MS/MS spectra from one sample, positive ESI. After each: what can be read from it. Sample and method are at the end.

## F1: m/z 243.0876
+++ >25%	172.088 [C10H10N3+ (C2HNO2 lost)] 216.076 [C11H10N3O2+ (HCN lost)] 170.072 [C10H8N3+ (C2H3NO2 lost)] 198.067 [C11H8N3O+ (CH3NO lost)] 243.089 [C12H11N4O2+ precursor] 145.075 [C9H9N2+ (C3H2N2O2 lost)] 200.082 [C11H10N3O+ (HNCO lost)]
++ 5-25%	130.067 103.055 [C8H7+] 173.091 199.072 217.080 118.064 [C8H8N+] 157.015 91.058 182.071 [C11H8N3+ (CH3NO2 lost)] 130.041 157.066 92.052 161.076 133.067 143.060
Result: [M+H]+ of C12H10N4O2. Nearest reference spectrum lumichrome, Cc1cc2nc3nc(O)nc(O)c3nc2cc1C; the fit is partial, so an isomer is as likely. Belongs to Pteridines and derivatives. Elutes at 222 s.

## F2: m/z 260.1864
+++ >25%	85.029 [C4H5O2+] 149.012
++ 5-25%	260.186 [C13H26NO4+ precursor] 144.100 201.111 [C10H17O4+ (C3H9N lost)] 86.033 102.095 99.083 175.022 196.958 84.080 [C5H10N+] 85.004 57.972 129.078 116.990 123.081 [C8H11O+] 74.885 145.049 [C6H9O4+] 178.920 137.110 166.980 167.027
Result: The ion is C13H26NO4+. Elutes at 197 s.

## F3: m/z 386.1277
+++ >25%	229.109 [C12H13N4O+] 386.128 [C18H20N5O3S+ precursor] 230.116 231.124 [C12H15N4O+]
++ 5-25%	215.092 [C11H11N4O+] 108.044 [C6H6NO+] 156.010 157.048 214.085 202.097 [C11H12N3O+] 320.150 [C18H18N5O+ (H2O2S lost)] 232.127 293.069
+ <5%	106.065 [C7H8N+] 125.057 153.076 [C6H9N4O+] 203.105 305.129 245.102 107.065 233.139 92.052
Result: Likely formula C18H19N5O3S ([M+H]+, ion C18H20N5O3S+). Likely class: Benzene and substituted derivatives. Elutes at 336 s.
Structure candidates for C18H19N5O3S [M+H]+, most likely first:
Nc1ccc(S(=O)(=O)Nc2nc3ccccc3nc2N2CCOCC2)cc1: 11%
something else: 89%

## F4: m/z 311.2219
+++ >25%	293.211 [C18H29O3+ (H2O lost)]
++ 5-25%	294.214 275.200 [C18H27O2+ (2 H2O lost)] 109.102 [C8H13+] 151.112 [C10H15O+] 93.070 [C7H9+] 91.054 [C7H7+] 121.063 107.085 [C8H11+] 105.071 [C8H9+] 177.129 [C12H17O+] 141.070 [C11H9+] 165.128 [C11H17O+] 95.087 [C7H11+] 121.102 [C9H13+] 169.066
+ <5%	131.084 237.147 [C14H21O3+ (C4H10O lost)] 127.116 149.094 117.069 [C9H9+] 163.113 [C11H15O+]
Result: The ion is C18H31O4+. Elutes at 377 s.

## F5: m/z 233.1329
+++ >25%	203.085 [C16H11+ (C2H6 lost)] 191.085 [C15H11+ (C3H6 lost)] 204.094 91.054 [C7H7+] 218.110 190.078 217.102 [C17H13+ (CH4 lost)] 117.070 [C9H9+] 205.102 [C16H13+ (C2H4 lost)] 192.095 178.077 233.135 [C18H17+ precursor] 219.112 105.069 [C8H9+]
++ 5-25%	129.070 [C10H9+] 115.054 [C9H7+] 155.084 128.062 165.075 141.069 [C11H9+ (C7H8 lost)] 202.079 153.068
Result: The ion is C18H17+. Likely class: Dibenzocycloheptenes. Elutes at 285 s.

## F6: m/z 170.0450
+++ >25%	95.014 [C5H3O2+ (C2H5NO2 lost)] 96.016
++ 5-25%	112.993 62.929 113.965 94.038 122.059 164.024 109.996 125.078 131.003 134.940 124.057 109.933 116.927
+ <5%	146.009
Result: The ion is C7H8NO4+. Elutes at 45 s.

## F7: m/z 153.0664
+++ >25%	108.045 [C6H6NO+ (CH3NO lost)] 110.060 [C6H8NO+ (HNCO lost)] 153.067 [C7H9N2O2+ precursor] 136.040 [C7H6NO2+ (NH3 lost)] 126.054 [C6H8NO2+ (HCN lost)] 122.024 [C6H4NO2+ (CH5N lost)] 92.050 [C6H6N+ (CH3NO2 lost)]
++ 5-25%	109.048 135.056 [C7H7N2O+ (H2O lost)] 111.063 123.026 137.045 95.012 [C5H3O2+ (C2H6N2 lost)] 78.924 96.046 [C5H6NO+ (C2H3NO lost)] 98.126 107.047 64.948 138.048 84.044 [C4H6NO+ (C3H3NO lost)] 78.018 94.051
Result: N1-Methyl-2-pyridone-5-carboxamide, Cn1cc(C(N)=O)ccc1=O; C7H8N2O2, [M+H]+. No standard was run. Likely class: Pyridines and derivatives. Elutes at 28 s.
Structure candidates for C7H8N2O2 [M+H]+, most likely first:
N1-Methyl-2-pyridone-5-carboxamide, Cn1cc(C(N)=O)ccc1=O: 94%
something else: 6%

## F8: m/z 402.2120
+++ >25%	202.108 [C9H16NO4+] 145.050 [C6H9O4+] 123.117 [C9H15+]
++ 5-25%	402.213 [C19H32NO8+ precursor] 228.125 [C11H18NO4+] 102.091 [C5H12NO+] 203.109 99.045 [C5H7O2+] 146.052
+ <5%	101.024 [C4H5O3+] 162.075 256.102 231.963 84.081 149.010 160.058 124.120 277.031 95.083 230.944 129.105 189.030
Result: Likely formula C19H31NO8 ([M+H]+, ion C19H32NO8+). Likely class: Carboxylic acids and derivatives. Elutes at 154 s.
Structure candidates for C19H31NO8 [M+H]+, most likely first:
CC1(C)CC(OC(=O)CCC(=O)O)CC(C)(C)N1CCOC(=O)CCC(=O)O (in silico): 22%
something else: 78%

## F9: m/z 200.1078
+++ >25%	109.052
++ 5-25%	200.105 106.066 [C7H8N+ (C6H6O lost)] 108.044 [C6H6NO+ (C7H8 lost)] 107.074 110.069 156.083 [C11H10N+ (C2H4O lost)] 95.091 176.931 162.092 [C10H12NO+ (C3H2 lost)] 80.051 [C5H6N+] 133.111 131.068 132.957 181.088 165.070 [C13H9+ (H2O + NH3 lost)] 114.952 114.090 124.113 157.090 185.080 111.055
Result: Likely formula C13H13NO ([M+H]+, ion C13H14NO+). Elutes at 322 s.
Structure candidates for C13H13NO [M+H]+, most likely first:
p-(p-Toluidino)phenol, Cc1ccc(Nc2ccc(O)cc2)cc1: 15%
something else: 85%

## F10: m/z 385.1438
+++ >25%	198.104 214.097 [C12H12N3O+] 200.119 [C12H14N3+]
++ 5-25%	204.045 124.086 [C6H10N3+] 199.106 319.164 [C18H19N6+ (H2O2S lost)] 215.101 385.143 [C18H21N6O2S+ precursor] 186.035 186.104 [C11H12N3+] 201.123 262.067 201.144 180.989
+ <5%	195.079 228.041 223.023 263.078 107.063 [C3H11N2S+] 135.021 137.066
Result: Likely formula C18H20N6O2S ([M+H]+, ion C18H21N6O2S+). Elutes at 274 s.
Structure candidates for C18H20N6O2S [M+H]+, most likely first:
Cc1cc(C)nc(Nc2ccc(S(=O)(=O)Nc3nc(C)cc(C)n3)cc2)n1 (in silico): 23%
something else: 77%

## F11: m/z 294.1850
+++ >25%	191.086 [C15H11+] 205.102 [C16H13+ (C4H11NO lost)] 233.134 [C18H17+ (C2H7NO lost)] 218.110 105.070 [C8H9+] 204.093 178.078 117.071 [C9H9+] 129.070 [C10H9+] 192.090 91.055 [C7H7+] 179.083 203.084
++ 5-25%	219.112 234.136 109.101 [C8H13+] 128.060 217.101 [C17H13+ (C3H11NO lost)] 95.084 [C7H11+] 153.070 [C12H9+] 155.086 [C12H11+] 231.117 [C18H15+ (C2H9NO lost)]
Result: The ion is C20H24NO+. Elutes at 291 s.

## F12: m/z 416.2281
+++ >25%	202.108 [C9H16NO4+] 145.050 [C6H9O4+]
++ 5-25%	416.229 [C20H34NO8+ precursor] 203.110 216.124 [C10H18NO4+] 101.024 [C4H5O3+] 228.123 [C11H18NO4+] 123.117 [C9H15+] 102.093 [C5H12NO+] 115.038 [C5H7O3+]
+ <5%	159.065 [C7H11O4+] 146.051 128.109 81.069 229.127 124.119 84.081 99.045 217.127 284.186 279.034 97.077
Result: Likely formula C20H33NO8 ([M+H]+, ion C20H34NO8+). Elutes at 186 s.
Structure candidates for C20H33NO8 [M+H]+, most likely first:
COC(=O)CCC(=O)OC1CC(C)(C)N(CCOC(=O)CCC(=O)O)C(C)(C)C1 (in silico): 21%
something else: 79%

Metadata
Species: Homo sapiens
Mass spectrometer: maXis
Study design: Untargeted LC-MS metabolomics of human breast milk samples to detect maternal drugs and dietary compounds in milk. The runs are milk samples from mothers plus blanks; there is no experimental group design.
Run details: method: RPLC positive mode, maXis impact HD; material: breast milk
Title: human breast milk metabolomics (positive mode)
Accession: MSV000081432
